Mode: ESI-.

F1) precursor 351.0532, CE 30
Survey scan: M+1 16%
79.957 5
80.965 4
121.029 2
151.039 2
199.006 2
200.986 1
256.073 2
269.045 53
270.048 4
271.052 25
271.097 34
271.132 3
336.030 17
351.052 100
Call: Likely formula C16H16O7S ([M-H]-, ion C16H15O7S-). RT = 4.1 min.
Assigned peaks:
  m/z 80.965 HO3S-
  m/z 199.006 C8H7O4S- (loss of C8H8O3)
  m/z 269.045 C15H9O5- (loss of CH6O2S)
  m/z 271.097 C16H15O4- (loss of SO3)
  m/z 336.030 C15H12O7S-•
  m/z 351.052 precursor

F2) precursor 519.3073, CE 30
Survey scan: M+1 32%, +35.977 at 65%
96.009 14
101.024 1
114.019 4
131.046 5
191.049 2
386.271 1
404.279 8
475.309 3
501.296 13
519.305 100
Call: Likely formula C28H44N2O7 ([M-H]-, ion C28H43N2O7-). RT = 4.1 min.
Chance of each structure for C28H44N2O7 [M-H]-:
  CC(CCC(=O)NC(CC(N)=O)C(=O)O)C1CCC2C3C(O)CC4CC(O)CCC4(C)C3CC(=O)C12C (in silico) 0.08
  CC(CCC(=O)NC(CC(N)=O)C(=O)O)C1CCC2C3C(=O)C(O)C4CC(O)CCC4(C)C3CCC12C (in silico) 0.07
  other 0.85
Assigned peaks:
  m/z 96.009 C4H2NO2-
  m/z 114.019 C4H4NO3-
  m/z 131.046 C4H7N2O3-
  m/z 404.279 C24H38NO4- (loss of C4H5NO3)
  m/z 501.296 C28H41N2O6- (loss of H2O)
  m/z 519.305 precursor

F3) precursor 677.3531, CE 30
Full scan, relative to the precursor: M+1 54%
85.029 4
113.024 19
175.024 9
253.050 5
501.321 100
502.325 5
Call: Likely formula C36H54O12 ([M-H]-, ion C36H53O12-). RT = 4.1 min.
Assigned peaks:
  m/z 85.029 C4H5O2-
  m/z 113.024 C5H5O3-
  m/z 175.024 C6H7O6-
  m/z 253.050 C15H9O4-
  m/z 501.321 C30H45O6- (loss of C6H8O6)

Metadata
Organism or sample type: Mus musculus
Mass spectrometer: Thermo Orbitrap Exploris 120
Treatment: sodium fluoride (gavage)
Dose: 24 mg/kg
Material: ileal contents
Time: 8 weeks
Strain: C57BL/6J
Extract: 80% methanol-water
Title: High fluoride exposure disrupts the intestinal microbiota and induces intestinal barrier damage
